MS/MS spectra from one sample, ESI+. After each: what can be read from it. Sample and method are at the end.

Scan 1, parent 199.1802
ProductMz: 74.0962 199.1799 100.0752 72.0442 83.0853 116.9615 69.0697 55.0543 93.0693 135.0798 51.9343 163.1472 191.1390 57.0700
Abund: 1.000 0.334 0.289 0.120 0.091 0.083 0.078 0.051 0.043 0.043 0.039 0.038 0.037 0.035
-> Main product ions: 100.0752 C5H10NO+, 83.0853 C6H11+, 74.0962 C4H12N+, 72.0442 C3H6NO+, 69.0697 C5H9+, 55.0543 C4H7+. Likely formula C11H22N2O ([M+H]+, ion C11H23N2O+). Class: Organic carbonic acids and derivatives. Confidence 0.95. RT 6.4 min.
Candidates for C11H22N2O [M+H]+, with the chance of each: 20% 3-cyclohexyl-1,1-diethylurea, CCN(CC)C(=O)NC1CCCCC1; 80% other

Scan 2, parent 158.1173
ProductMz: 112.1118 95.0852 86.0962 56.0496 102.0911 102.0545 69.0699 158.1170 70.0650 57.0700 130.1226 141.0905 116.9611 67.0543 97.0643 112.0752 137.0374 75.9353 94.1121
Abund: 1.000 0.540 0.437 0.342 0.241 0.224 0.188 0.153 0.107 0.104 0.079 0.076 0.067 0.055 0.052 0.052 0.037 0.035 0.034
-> Fragments: 112.1118 C7H14N+, 102.0911 C5H12NO+, 102.0545 C4H8NO2+, 95.0852 C7H11+, 86.0962 C5H12N+, 56.0496 C3H6N+. Composition C8H16NO2+; not identified further. Confidence 1.00. RT 6.4 min.
Candidates for C8H15NO2 [M+H]+, with the chance of each: 12% 2-aminooct-4-enoic acid, CCCC=CCC(N)C(=O)O; 3% 2-amino-6-methylhept-5-enoic acid, CC(C)=CCCC(N)C(=O)O; 85% other

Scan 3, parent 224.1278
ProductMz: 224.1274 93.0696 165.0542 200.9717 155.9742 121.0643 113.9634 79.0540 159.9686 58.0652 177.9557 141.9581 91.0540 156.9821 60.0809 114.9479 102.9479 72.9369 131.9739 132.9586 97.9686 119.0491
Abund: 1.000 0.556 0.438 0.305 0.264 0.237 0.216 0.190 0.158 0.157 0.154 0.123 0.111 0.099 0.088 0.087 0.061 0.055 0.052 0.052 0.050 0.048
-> Fragment formulas: 165.0542 C9H9O3+, 121.0643 C8H9O+, 93.0696 C7H9+. Composition C12H18NO3+; not identified further. Confidence 1.00. RT 6.4 min.

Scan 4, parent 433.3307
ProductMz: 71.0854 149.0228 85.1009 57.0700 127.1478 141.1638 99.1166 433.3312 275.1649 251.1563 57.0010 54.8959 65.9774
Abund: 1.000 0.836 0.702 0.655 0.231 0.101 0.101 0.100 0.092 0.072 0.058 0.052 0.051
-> Fragment formulas: 149.0228 C8H5O3+, 71.0854 C5H11+. Composition C27H45O4+; not identified further. Class: Benzene and substituted derivatives. Confidence 1.00. RT 6.5 min.

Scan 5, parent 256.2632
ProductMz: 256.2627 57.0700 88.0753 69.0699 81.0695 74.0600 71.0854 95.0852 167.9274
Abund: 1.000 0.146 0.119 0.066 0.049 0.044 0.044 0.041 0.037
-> Main product ions: 88.0753 C4H10NO+, 57.0700 C4H9+. Formula C16H33NO, ion [M+H]+. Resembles Palmitamide (CCCCCCCCCCCCCCCC(N)=O) but not peak for peak; possibly an isomer. Chain isomers are possible. Belongs to Lipids and lipid-like molecules / Fatty Acyls. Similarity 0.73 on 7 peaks. RT 6.5 min.

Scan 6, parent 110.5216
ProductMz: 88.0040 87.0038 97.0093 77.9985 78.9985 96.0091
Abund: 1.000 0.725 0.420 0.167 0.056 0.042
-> Unassigned. RT 6.5 min.

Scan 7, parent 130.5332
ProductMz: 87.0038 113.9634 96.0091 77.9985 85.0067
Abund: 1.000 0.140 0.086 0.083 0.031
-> Not annotated. RT 6.5 min.

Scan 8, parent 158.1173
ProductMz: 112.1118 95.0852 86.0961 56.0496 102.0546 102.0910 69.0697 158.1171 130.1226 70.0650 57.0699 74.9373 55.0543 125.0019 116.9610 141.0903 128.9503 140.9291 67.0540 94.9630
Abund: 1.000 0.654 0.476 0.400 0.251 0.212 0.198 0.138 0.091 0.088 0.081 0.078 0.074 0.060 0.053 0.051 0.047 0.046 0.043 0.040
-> Fragment formulas: 112.1118 C7H14N+, 95.0852 C7H11+, 86.0961 C5H12N+. Composition C8H16NO2+; not identified further. Confidence 1.00. RT 6.5 min.
Candidates for C8H15NO2 [M+H]+, with the chance of each: 13% 2-aminooct-4-enoic acid, CCCC=CCC(N)C(=O)O; 3% 2-amino-6-methylhept-5-enoic acid, CC(C)=CCCC(N)C(=O)O; 84% other

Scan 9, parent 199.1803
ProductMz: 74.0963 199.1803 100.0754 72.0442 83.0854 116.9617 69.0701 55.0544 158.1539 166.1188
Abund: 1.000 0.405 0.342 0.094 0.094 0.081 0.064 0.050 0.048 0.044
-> Assigned ions: 100.0754 C5H10NO+, 83.0854 C6H11+, 74.0963 C4H12N+, 72.0442 C3H6NO+, 69.0701 C5H9+, 55.0544 C4H7+. Likely formula C11H22N2O ([M+H]+, ion C11H23N2O+). Class: Organic carbonic acids and derivatives. Confidence 0.96. RT 6.5 min.
Candidates for C11H22N2O [M+H]+, with the chance of each: 20% 3-cyclohexyl-1,1-diethylurea, CCN(CC)C(=O)NC1CCCCC1; 80% other

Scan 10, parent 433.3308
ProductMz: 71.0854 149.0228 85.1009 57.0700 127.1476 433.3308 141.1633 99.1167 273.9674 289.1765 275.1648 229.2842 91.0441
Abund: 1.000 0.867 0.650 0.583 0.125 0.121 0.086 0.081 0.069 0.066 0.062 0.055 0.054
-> Peaks explained: 149.0228 C8H5O3+, 71.0854 C5H11+. Composition C27H45O4+; not identified further. Class: Benzene and substituted derivatives. Confidence 1.00. RT 6.6 min.

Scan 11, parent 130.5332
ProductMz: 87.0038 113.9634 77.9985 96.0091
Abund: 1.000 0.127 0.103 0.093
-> No confident match or formula. RT 6.6 min.

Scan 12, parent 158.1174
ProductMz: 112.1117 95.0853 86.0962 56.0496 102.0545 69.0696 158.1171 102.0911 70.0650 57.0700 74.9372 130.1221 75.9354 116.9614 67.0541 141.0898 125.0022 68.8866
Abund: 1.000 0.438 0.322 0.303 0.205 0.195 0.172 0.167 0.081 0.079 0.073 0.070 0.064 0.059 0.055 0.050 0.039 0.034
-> Composition C8H16NO2+; not identified further. Confidence 1.00. RT 6.6 min.
Candidates for C8H15NO2 [M+H]+, with the chance of each: 12% 2-aminooct-4-enoic acid, CCCC=CCC(N)C(=O)O; 3% 2-amino-6-methylhept-5-enoic acid, CC(C)=CCCC(N)C(=O)O; 85% other

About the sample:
Organism: Mus musculus
Instrument: Q Exactive
Study: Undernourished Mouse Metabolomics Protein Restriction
